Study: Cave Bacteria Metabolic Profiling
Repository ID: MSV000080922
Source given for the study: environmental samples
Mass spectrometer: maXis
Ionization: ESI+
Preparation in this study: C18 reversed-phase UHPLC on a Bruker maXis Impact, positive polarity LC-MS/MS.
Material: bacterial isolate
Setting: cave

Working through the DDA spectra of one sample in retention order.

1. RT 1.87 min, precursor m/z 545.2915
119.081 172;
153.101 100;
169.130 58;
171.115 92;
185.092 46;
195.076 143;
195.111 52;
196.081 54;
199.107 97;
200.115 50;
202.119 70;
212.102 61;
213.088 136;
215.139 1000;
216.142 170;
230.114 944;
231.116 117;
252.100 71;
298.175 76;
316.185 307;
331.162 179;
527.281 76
Peaks explained: 331.162 C13H23N4O6+, 230.114 C9H16N3O4+, 215.139 C10H19N2O3+. Ion C23H41N6O9+, likely [M+H]+ of C23H40N6O9; structure open. Class: Carboxylic acids and derivatives.
Chance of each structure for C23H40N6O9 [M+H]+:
CC(C)C(NC(=O)C1CCCN1C(=O)C(NC(=O)C(CCC(N)=O)NC(=O)C(N)C(C)O)C(C)O)C(=O)O (in silico) (0.22)
none of these (0.78)

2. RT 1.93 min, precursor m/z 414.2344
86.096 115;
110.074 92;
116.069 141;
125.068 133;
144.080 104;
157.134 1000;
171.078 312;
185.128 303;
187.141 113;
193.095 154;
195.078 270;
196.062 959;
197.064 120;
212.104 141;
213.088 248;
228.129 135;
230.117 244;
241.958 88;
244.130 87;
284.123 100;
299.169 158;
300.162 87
Main product ions: 185.128 C9H17N2O2+, 171.078 C7H11N2O3+, 157.134 C8H17N2O+. Ion C18H32N5O6+, likely [M+H]+ of C18H31N5O6; structure open. Class: Polypeptides.
Chance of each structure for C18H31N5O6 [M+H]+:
CC(C)CC(NC(=O)C(C)N)C(=O)NC(CC(N)=O)C(=O)N1CCCC1C(=O)O (in silico) (0.08)
CCC(C)C(NC(=O)C(C)N)C(=O)NC(CC(N)=O)C(=O)N1CCCC1C(=O)O (in silico) (0.05)
none of these (0.87)

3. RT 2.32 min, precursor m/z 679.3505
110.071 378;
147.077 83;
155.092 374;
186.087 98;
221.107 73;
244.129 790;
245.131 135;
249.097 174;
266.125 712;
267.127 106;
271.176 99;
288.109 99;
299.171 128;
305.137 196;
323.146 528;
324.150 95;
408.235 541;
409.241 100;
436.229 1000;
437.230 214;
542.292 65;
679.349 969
Assigned ions: 221.107 C15H13N2+, 155.092 C6H11N4O+, 147.077 C5H11N2O3+, 110.071 C5H8N3+. Ion C29H47N10O9+, likely [M+H]+ of C29H46N10O9; structure open. Class: Polypeptides.
Chance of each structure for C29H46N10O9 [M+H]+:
CC(C)CC(NC(=O)CNC(=O)C(CCC(N)=O)NC(=O)C(N)Cc1cnc[nH]1)C(=O)N1CCCC1C(=O)NC(CCC(N)=O)C(=O)O (0.46)
CCC(C)C(NC(=O)CNC(=O)C(CCC(N)=O)NC(=O)C(N)Cc1cnc[nH]1)C(=O)N1CCCC1C(=O)NC(CCC(N)=O)C(=O)O (in silico) (0.05)
none of these (0.49)

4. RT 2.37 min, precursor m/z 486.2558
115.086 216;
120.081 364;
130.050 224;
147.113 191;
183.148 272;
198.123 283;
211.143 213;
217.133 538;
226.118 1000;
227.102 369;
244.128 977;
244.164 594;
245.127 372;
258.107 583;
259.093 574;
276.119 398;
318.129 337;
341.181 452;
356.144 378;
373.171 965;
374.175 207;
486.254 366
Ion C21H36N5O8+, likely [M+H]+ of C21H35N5O8; structure open. Class: Polypeptides.

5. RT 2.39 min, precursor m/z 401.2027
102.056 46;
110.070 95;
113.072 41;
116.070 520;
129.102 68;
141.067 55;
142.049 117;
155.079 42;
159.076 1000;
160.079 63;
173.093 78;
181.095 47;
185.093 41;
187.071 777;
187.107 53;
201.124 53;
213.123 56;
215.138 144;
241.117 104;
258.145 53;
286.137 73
Main product ions: 187.071 C7H11N2O4+, 159.076 C6H11N2O3+. Ion C17H29N4O7+, likely [M+H]+ of C17H28N4O7; structure open.

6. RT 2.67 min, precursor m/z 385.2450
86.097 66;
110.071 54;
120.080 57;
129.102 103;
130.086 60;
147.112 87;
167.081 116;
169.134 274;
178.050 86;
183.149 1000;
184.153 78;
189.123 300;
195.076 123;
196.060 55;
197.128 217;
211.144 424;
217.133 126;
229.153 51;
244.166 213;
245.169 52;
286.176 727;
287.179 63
Fragments: 286.176 C13H24N3O4+, 211.144 C11H19N2O2+, 189.123 C8H17N2O3+, 183.149 C10H19N2O+. Ion C18H33N4O5+, likely [M+H]+ of C18H32N4O5; structure open. Class: Polypeptides.
Chance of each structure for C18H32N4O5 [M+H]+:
CC(C)CC(NC(=O)C1CCCN1C(=O)C(N)C(C)C)C(=O)NCC(=O)O (in silico) (0.17)
CCC(C)C(NC(=O)C1CCCN1C(=O)C(N)C(C)C)C(=O)NCC(=O)O (in silico) (0.05)
none of these (0.78)

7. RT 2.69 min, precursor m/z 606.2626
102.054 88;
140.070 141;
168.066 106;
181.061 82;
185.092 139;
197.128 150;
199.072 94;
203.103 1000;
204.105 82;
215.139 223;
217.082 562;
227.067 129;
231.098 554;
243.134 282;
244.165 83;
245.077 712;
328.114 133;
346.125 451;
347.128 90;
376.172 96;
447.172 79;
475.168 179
Fragment formulas: 245.077 C9H13N2O6+, 217.082 C8H13N2O5+, 203.103 C8H15N2O4+. Ion C24H40N5O13+, likely [M+H]+ of C24H39N5O13; structure open. Class: Carboxylic acids and derivatives.
Chance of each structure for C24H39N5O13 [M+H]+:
CCC(C)C(NC(=O)C(CCC(=O)O)NC(=O)C(CC(=O)O)NC(=O)C(CCC(=O)O)NC(=O)C(N)C(C)O)C(=O)O (in silico) (0.06)
CC(C)CC(NC(=O)C(CCC(=O)O)NC(=O)C(CC(=O)O)NC(=O)C(CCC(=O)O)NC(=O)C(N)C(C)O)C(=O)O (in silico) (0.04)
none of these (0.90)

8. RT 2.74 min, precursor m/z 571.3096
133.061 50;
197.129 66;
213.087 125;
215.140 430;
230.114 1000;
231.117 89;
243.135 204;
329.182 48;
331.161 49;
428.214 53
Peaks explained: 230.114 C9H16N3O4+, 215.140 C10H19N2O3+, 197.129 C10H17N2O2+. Ion C25H43N6O9+, likely [M+H]+ of C25H42N6O9; structure open. Class: Polypeptides.
Chance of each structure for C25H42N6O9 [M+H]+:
CCC(C)C(NC(=O)C(N)CCC(=O)O)C(=O)NC(C(=O)N1CCCC1C(=O)NC(CC(N)=O)C(=O)O)C(C)C (0.49)
none of these (0.51)
